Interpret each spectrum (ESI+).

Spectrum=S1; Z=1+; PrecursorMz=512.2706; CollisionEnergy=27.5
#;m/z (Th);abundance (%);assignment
1;69.0343;17;C4H5O+
2;70.0659;24;
3;79.0550;10;C6H7+
4;84.0816;11;
5;85.0290;100;C4H5O2+
6;86.0970;32;
7;91.0548;16;C7H7+
8;93.0704;63;C7H9+
9;95.0861;13;C7H11+
10;97.0289;27;C5H5O2+
11;107.0859;82;C8H11+
12;110.0717;11;
13;127.0392;28;C6H7O3+
14;135.1169;65;C10H15+
15;136.0758;10;
16;145.0495;42;C6H9O4+
17;153.1275;26;C10H17O+
18;163.0604;14;C6H11O5+
$$$$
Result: Composition C22H42NO12+; not identified further. Likely class: Prenol lipids.

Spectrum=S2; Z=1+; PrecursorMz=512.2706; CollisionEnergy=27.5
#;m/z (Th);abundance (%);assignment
1;69.0343;17;C4H5O+
2;70.0659;24;
3;79.0550;10;C6H7+
4;84.0816;11;
5;85.0290;100;C4H5O2+
6;86.0970;32;
7;91.0548;16;C7H7+
8;93.0704;63;C7H9+
9;95.0861;13;C7H11+
10;97.0289;27;C5H5O2+
11;107.0859;82;C8H11+
12;110.0717;11;
13;127.0392;28;C6H7O3+
14;135.1169;65;C10H15+
15;136.0758;10;
16;145.0495;42;C6H9O4+
17;153.1275;26;C10H17O+
18;163.0604;14;C6H11O5+
$$$$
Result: Composition C22H42NO12+; not identified further. Likely class: Prenol lipids.

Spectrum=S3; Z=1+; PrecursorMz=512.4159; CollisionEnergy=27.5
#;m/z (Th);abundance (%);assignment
1;57.0708;77;C4H9+
2;69.0707;10;C5H9+
3;70.0659;9;
4;71.0863;58;C5H11+
5;73.0656;7;C4H9O+
6;85.1018;39;C6H13+
7;88.0764;14;
8;89.0603;100;C4H9O2+
9;97.1016;7;C7H13+
10;99.1174;10;C7H15+
11;102.0918;10;
12;111.1169;7;C8H15+
13;133.0860;71;C6H13O3+
14;177.1124;26;C8H17O4+
15;256.2634;32;C16H34NO+
16;283.2628;37;
17;327.2012;19;C14H31O8+
18;495.3900;19;C26H55O8+
$$$$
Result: Composition C26H58NO8+; not identified further.

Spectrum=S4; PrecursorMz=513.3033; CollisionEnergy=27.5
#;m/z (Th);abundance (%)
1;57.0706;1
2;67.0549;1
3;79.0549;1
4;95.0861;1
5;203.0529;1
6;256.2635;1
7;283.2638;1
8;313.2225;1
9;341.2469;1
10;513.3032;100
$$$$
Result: Unassigned.

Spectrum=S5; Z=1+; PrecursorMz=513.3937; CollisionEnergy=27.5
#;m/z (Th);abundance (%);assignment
1;55.0550;13;C4H7+
2;67.0550;42;C5H7+
3;69.0707;14;C5H9+
4;79.0549;28;C6H7+
5;81.0706;49;C6H9+
6;91.0548;31;C7H7+
7;93.0704;34;C7H9+
8;95.0860;37;C7H11+
9;105.0703;26;C8H9+
10;107.0858;17;C8H11+
11;109.1014;13;C8H13+
12;119.0857;25;C9H11+
13;121.1014;16;C9H13+
14;131.0857;14;C10H11+
15;133.1012;23;C10H13+
16;135.1166;11;C10H15+
17;145.1015;12;C11H13+
18;513.3917;100;C33H53O4+ precursor
$$$$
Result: Composition C33H53O4+; not identified further.

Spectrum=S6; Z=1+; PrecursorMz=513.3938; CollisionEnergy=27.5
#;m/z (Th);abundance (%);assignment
1;55.0551;15;C4H7+
2;67.0551;45;C5H7+
3;79.0549;33;C6H7+
4;81.0706;54;C6H9+
5;91.0548;33;C7H7+
6;93.0704;36;C7H9+
7;95.0861;48;C7H11+
8;105.0703;28;C8H9+
9;107.0859;21;C8H11+
10;109.1014;15;C8H13+
11;119.0858;27;C9H11+
12;121.1014;19;C9H13+
13;131.0857;16;C10H11+
14;133.1012;21;C10H13+
15;135.1169;13;C10H15+
16;145.1013;15;C11H13+
17;159.1168;12;C12H15+
18;513.3951;100;C33H53O4+ precursor
$$$$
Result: Composition C33H53O4+; not identified further.

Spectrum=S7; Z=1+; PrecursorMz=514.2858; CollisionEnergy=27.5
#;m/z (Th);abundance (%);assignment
1;70.0659;23;
2;72.0815;12;
3;79.0549;16;C6H7+
4;81.0342;100;C5H5O+
5;81.0705;16;C6H9+
6;83.0862;24;C6H11+
7;85.0291;14;C4H5O2+
8;86.0971;16;
9;91.0549;24;C7H7+
10;95.0497;25;C6H7O+
11;105.0702;18;C8H9+
12;120.0810;12;
13;129.0704;12;C10H9+
14;133.1015;13;C10H13+
15;175.1119;14;C12H15O+
16;193.1223;80;C12H17O2+
17;267.1594;56;C15H23O4+
18;285.1695;85;
$$$$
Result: Composition C22H44NO12+; not identified further.

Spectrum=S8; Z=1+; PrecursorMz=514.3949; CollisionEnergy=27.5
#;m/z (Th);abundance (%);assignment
1;57.0707;19;C4H9+
2;69.0706;5;C5H9+
3;71.0863;35;C5H11+
4;73.0656;7;C4H9O+
5;85.1018;22;C6H13+
6;87.0446;5;C4H7O2+
7;89.0603;100;C4H9O2+
8;107.0708;4;
9;117.0913;6;C6H13O2+
10;127.1485;5;C9H19+
11;133.0860;48;C6H13O3+
12;171.1744;6;C11H23O+
13;177.1120;16;C8H17O4+
14;215.2001;9;C13H27O2+
15;259.2253;7;
16;371.2275;5;C16H35O9+
17;497.3665;7;
$$$$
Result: Ion C25H56NO9+, likely [M+NH4]+ of C25H52O9; structure open. Likely class: Organooxygen compounds.
Chance of each structure for C25H52O9 [M+NH4]+: CCCCCCCCCOCCOCCOCCOCCOCCOCCOCCOCCO: 0.46; CC(C)CCCCCCOCCOCCOCCOCCOCCOCCOCCOCCO (in silico): 0.03; other: 0.51

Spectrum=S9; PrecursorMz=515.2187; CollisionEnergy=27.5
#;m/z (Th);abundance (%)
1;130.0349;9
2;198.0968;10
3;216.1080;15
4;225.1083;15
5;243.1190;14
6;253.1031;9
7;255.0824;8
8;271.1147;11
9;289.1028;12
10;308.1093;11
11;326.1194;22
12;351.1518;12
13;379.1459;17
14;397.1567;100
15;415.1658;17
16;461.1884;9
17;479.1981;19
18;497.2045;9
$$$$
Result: No confident match or formula.

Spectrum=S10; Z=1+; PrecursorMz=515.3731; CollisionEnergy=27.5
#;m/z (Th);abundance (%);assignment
1;55.0551;17;C4H7+
2;67.0551;49;C5H7+
3;69.0707;17;C5H9+
4;79.0549;38;C6H7+
5;81.0705;38;C6H9+
6;91.0547;24;C7H7+
7;93.0704;46;C7H9+
8;95.0860;32;C7H11+
9;105.0702;19;C8H9+
10;107.0858;25;C8H11+
11;109.1016;13;C8H13+
12;119.0856;13;C9H11+
13;121.1012;16;C9H13+
14;131.0856;15;C10H11+
15;135.1170;25;C10H15+
16;145.1012;16;C11H13+
17;181.1229;11;C11H17O2+
18;515.3728;100;C32H51O5+ precursor
$$$$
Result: Composition C32H51O5+; not identified further.

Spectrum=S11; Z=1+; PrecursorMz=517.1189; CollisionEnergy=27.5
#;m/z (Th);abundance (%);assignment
1;69.0343;9;C4H5O+
2;70.0659;5;
3;81.0341;6;C5H5O+
4;85.0290;11;C4H5O2+
5;86.0970;6;
6;127.0391;7;C6H7O3+
7;162.0311;8;
8;190.0258;7;
9;208.0366;11;C10H8O5+•
10;209.0440;5;C10H9O5+
11;223.0600;24;C11H11O5+
12;236.0311;7;
13;239.0184;15;C10H7O7+
14;252.0628;6;
15;254.0421;9;
16;269.0654;100;C12H13O7+
17;431.1179;16;C18H23O12+
18;517.1144;5;C21H25O15+ precursor
$$$$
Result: Ion formula probably C21H25O15+.

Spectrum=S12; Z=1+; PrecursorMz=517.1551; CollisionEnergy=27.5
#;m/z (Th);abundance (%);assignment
1;85.0290;4;
2;209.0444;100;C10H9O5+
$$$$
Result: Composition C22H29O14+; not identified further.

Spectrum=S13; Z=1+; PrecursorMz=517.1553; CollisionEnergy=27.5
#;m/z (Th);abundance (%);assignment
1;85.0291;4;
2;123.0078;3;
3;191.0340;3;
4;209.0444;100;C10H9O5+
$$$$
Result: Composition C22H29O14+; not identified further.

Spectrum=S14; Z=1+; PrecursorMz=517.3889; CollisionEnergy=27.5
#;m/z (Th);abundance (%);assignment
1;55.0551;15;C4H7+
2;67.0551;33;C5H7+
3;69.0707;14;C5H9+
4;79.0550;25;C6H7+
5;81.0706;37;C6H9+
6;91.0548;21;C7H7+
7;93.0705;33;C7H9+
8;95.0861;30;C7H11+
9;105.0703;24;C8H9+
10;107.0860;21;C8H11+
11;119.0859;24;C9H11+
12;121.1015;16;C9H13+
13;131.0857;18;C10H11+
14;133.1014;17;C10H13+
15;145.1012;18;C11H13+
16;425.3419;14;C29H45O2+
17;499.3782;21;C32H51O4+
18;517.3889;100;C32H53O5+ precursor
$$$$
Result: Composition C32H53O5+; not identified further.

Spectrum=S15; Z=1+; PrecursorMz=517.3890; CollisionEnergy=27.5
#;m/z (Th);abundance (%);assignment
1;55.0551;14;C4H7+
2;67.0551;26;C5H7+
3;69.0707;12;C5H9+
4;79.0549;20;C6H7+
5;81.0706;32;C6H9+
6;91.0548;17;C7H7+
7;93.0705;25;C7H9+
8;95.0861;25;C7H11+
9;105.0703;20;C8H9+
10;107.0859;17;C8H11+
11;119.0859;24;C9H11+
12;121.1015;14;C9H13+
13;131.0858;14;C10H11+
14;133.1015;17;C10H13+
15;145.1013;13;C11H13+
16;425.3424;13;C29H45O2+
17;499.3791;17;C32H51O4+
18;517.3893;100;C32H53O5+ precursor
$$$$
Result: Composition C32H53O5+; not identified further.

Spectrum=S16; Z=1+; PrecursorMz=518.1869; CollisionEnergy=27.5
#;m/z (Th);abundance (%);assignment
1;91.0546;7;C7H7+
2;119.0493;19;C8H7O+
3;147.0440;100;C9H7O2+
4;163.0391;9;C9H7O3+
5;164.0424;4;
$$$$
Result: Ion C22H32NO13+, likely [M+NH4]+ of C22H28O13; structure open.

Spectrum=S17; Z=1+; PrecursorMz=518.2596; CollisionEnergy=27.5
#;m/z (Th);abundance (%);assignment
1;69.0343;51;C4H5O+
2;81.0342;36;C5H5O+
3;81.0705;35;C6H9+
4;85.0290;100;C4H5O2+
5;87.0083;33;C3H3O3+
6;93.0704;38;C7H9+
7;97.0289;36;C5H5O2+
8;105.0703;56;C8H9+
9;109.0289;31;C6H5O2+
10;119.0858;49;C9H11+
11;127.0392;60;C6H7O3+
12;131.0858;38;C10H11+
13;133.1013;33;C10H13+
14;147.1167;41;C11H15+
15;159.1170;67;C12H15+
16;199.1483;44;C15H19+
17;217.1587;63;C15H21O+
18;419.1343;52;
$$$$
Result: Ion C24H40NO11+, likely [M+NH4]+ of C24H36O11; structure open.

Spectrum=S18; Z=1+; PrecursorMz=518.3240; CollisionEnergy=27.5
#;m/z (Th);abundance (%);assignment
1;60.0816;7;C3H10N+
2;71.0737;3;
3;86.0970;33;C5H12N+
4;98.9846;4;
5;104.1074;3;
6;125.0000;24;C2H6O4P+
7;184.0733;100;C5H15NO4P+
$$$$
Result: lysophosphatidylcholine; LPC 18:3; C26H48NO7P; [M+H]+.

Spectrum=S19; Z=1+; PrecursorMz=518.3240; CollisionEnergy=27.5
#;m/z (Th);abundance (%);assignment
1;60.0816;17;C3H10N+
2;71.0737;8;
3;86.0970;49;C5H12N+
4;98.9847;4;H4O4P+
5;104.1074;100;C5H14NO+
6;125.0000;27;C2H6O4P+
7;184.0733;96;C5H15NO4P+
8;500.3142;8;C26H47NO6P+
9;518.3242;24;C26H49NO7P+ precursor
$$$$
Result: LPC 18:3, C26H48NO7P, [M+H]+; lysophosphatidylcholine by its class-specific fragments.

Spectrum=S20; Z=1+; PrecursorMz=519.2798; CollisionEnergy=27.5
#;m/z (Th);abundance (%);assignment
1;67.0550;14;C5H7+
2;69.0706;14;C5H9+
3;71.0498;9;C4H7O+
4;81.0704;13;C6H9+
5;85.0289;15;C4H5O2+
6;93.0706;10;C7H9+
7;95.0861;26;C7H11+
8;107.0860;19;C8H11+
9;109.0652;10;C7H9O+
10;109.1015;78;C8H13+
11;119.0859;31;C9H11+
12;123.0806;12;C8H11O+
13;133.1012;19;C10H13+
14;135.1168;83;C10H15+
15;137.0961;11;C9H13O+
16;175.1484;42;C13H19+
17;193.1587;62;C13H21O+
18;211.1691;100;C13H23O2+
$$$$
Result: Ion C25H43O11+, likely [M+H]+ of C25H42O11; structure open.

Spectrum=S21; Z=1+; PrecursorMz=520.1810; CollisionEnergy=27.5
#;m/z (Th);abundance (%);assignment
1;103.0546;7;C8H7+
2;120.0810;100;
3;163.0388;26;C9H7O3+
4;166.0863;47;C9H12NO2+
$$$$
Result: The ion is best explained as C25H30NO11+.

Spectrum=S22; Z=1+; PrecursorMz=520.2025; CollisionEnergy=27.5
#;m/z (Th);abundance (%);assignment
1;70.0659;13;
2;71.0499;17;C4H7O+
3;85.0290;14;C4H5O2+
4;89.0603;84;C4H9O2+
5;91.0548;16;C7H7+
6;97.0288;31;C5H5O2+
7;109.0287;13;C6H5O2+
8;119.0495;18;C8H7O+
9;127.0393;14;C6H7O3+
10;145.0493;14;C6H9O4+
11;147.0438;16;C9H7O2+
12;172.0395;16;C10H6NO2+
13;173.0430;13;
14;175.0390;32;C10H7O3+
15;204.0655;33;C11H10NO3+
16;205.0688;26;
17;207.0652;100;C11H11O4+
18;225.0758;34;C11H13O5+
$$$$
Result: Composition C22H34NO13+; not identified further.

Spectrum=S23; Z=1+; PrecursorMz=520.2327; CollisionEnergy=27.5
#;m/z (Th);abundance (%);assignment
1;58.9959;11;C2H3S+
2;67.0551;15;C5H7+
3;76.0222;32;C2H6NS+
4;79.0549;9;C6H7+
5;81.0705;24;C6H9+
6;91.0547;9;C7H7+
7;93.0704;19;C7H9+
8;95.0860;10;C7H11+
9;105.0700;10;C8H9+
10;107.0858;10;C8H11+
11;116.0167;22;C4H6NOS+
12;133.1013;9;C10H13+
13;162.0219;19;C5H8NO3S+
14;179.0484;17;
15;195.1380;9;C12H19O2+
16;270.1495;18;C17H20NO2+
17;288.1624;17;C14H26NO3S+
18;373.1789;100;C17H29N2O5S+
$$$$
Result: Ion C22H38N3O9S+, likely [M+H]+ of C22H37N3O9S; structure open.

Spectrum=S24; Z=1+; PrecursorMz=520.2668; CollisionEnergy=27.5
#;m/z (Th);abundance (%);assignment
1;55.0551;7;C4H7+
2;57.0343;7;C3H5O+
3;67.0550;33;C5H7+
4;69.0706;8;C5H9+
5;79.0549;15;C6H7+
6;81.0705;28;C6H9+
7;88.0399;7;C3H6NO2+
8;91.0547;7;C7H7+
9;93.0704;19;C7H9+
10;95.0861;23;C7H11+
11;98.9846;6;H4O4P+
12;105.0703;5;C8H9+
13;107.0859;8;C8H11+
14;109.1015;9;C8H13+
15;119.0858;4;C9H11+
16;121.1013;7;C9H13+
17;135.1169;3;
18;335.2579;100;C21H35O3+
$$$$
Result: Composition C24H43NO9P+; not identified further.

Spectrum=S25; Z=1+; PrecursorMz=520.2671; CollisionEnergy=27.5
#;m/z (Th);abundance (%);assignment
1;55.0551;9;C4H7+
2;57.0343;7;C3H5O+
3;67.0550;29;C5H7+
4;69.0707;8;C5H9+
5;79.0549;16;C6H7+
6;81.0706;26;C6H9+
7;88.0399;8;C3H6NO2+
8;91.0547;9;C7H7+
9;93.0704;17;C7H9+
10;95.0861;23;C7H11+
11;98.9845;6;H4O4P+
12;105.0703;5;C8H9+
13;107.0858;6;C8H11+
14;109.1016;8;C8H13+
15;119.0859;3;
16;121.1014;6;C9H13+
17;135.1166;4;
18;335.2579;100;C21H35O3+
$$$$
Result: Composition C24H43NO9P+; not identified further.

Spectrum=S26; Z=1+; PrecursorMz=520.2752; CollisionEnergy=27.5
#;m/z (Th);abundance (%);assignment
1;55.0551;35;C4H7+
2;81.0705;21;C6H9+
3;85.0290;22;C4H5O2+
4;93.0704;46;C7H9+
5;95.0860;33;C7H11+
6;105.0703;50;C8H9+
7;107.0859;47;C8H11+
8;109.1016;24;C8H13+
9;119.0856;34;C9H11+
10;121.1014;100;C9H13+
11;133.1012;19;C10H13+
12;135.1168;27;C10H15+
13;145.1012;39;C11H13+
14;147.1169;17;C11H15+
15;159.1169;32;C12H15+
16;163.1117;19;C11H15O+
17;201.1636;47;C15H21+
18;219.1739;26;C15H23O+
$$$$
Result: Ion C24H42NO11+, likely [M+NH4]+ of C24H38O11; structure open.

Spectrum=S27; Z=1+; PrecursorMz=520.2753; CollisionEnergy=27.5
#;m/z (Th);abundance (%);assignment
1;69.0343;34;C4H5O+
2;81.0345;26;C5H5O+
3;81.0705;44;C6H9+
4;85.0291;73;C4H5O2+
5;87.0084;32;C3H3O3+
6;91.0545;28;C7H7+
7;93.0704;80;C7H9+
8;95.0860;40;C7H11+
9;97.0289;35;C5H5O2+
10;105.0186;42;C3H5O4+
11;105.0704;33;C8H9+
12;107.0859;100;C8H11+
13;109.1016;25;C8H13+
14;121.1015;41;C9H13+
15;127.0392;58;C6H7O3+
16;133.1014;23;C10H13+
17;145.1011;30;C11H13+
18;149.1325;73;C11H17+
$$$$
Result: Ion C24H42NO11+, likely [M+NH4]+ of C24H38O11; structure open.

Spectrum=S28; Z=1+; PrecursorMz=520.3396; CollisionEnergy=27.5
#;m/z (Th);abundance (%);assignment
1;60.0816;6;C3H10N+
2;86.0970;30;C5H12N+
3;124.9999;22;C2H6O4P+
4;184.0732;100;C5H15NO4P+
$$$$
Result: lysophosphatidylcholine; LPC 18:2; C26H50NO7P; [M+H]+.

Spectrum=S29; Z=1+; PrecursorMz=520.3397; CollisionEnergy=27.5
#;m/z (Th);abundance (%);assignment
1;60.0816;17;C3H10N+
2;67.0550;4;
3;71.0737;7;
4;86.0970;52;C5H12N+
5;98.9847;4;
6;104.1074;100;C5H14NO+
7;125.0000;28;C2H6O4P+
8;184.0733;97;C5H15NO4P+
9;502.3294;9;C26H49NO6P+
10;520.3395;28;C26H51NO7P+ precursor
$$$$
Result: Lipid: LPC 18:2 (C26H50NO7P, [M+H]+).

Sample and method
Study organism: Hemerocallis fulva
Mass spectrometer: Q Exactive
Dataset: Reference metabolome of Hemerocallis fulva, several tissues, redundant spectra removed
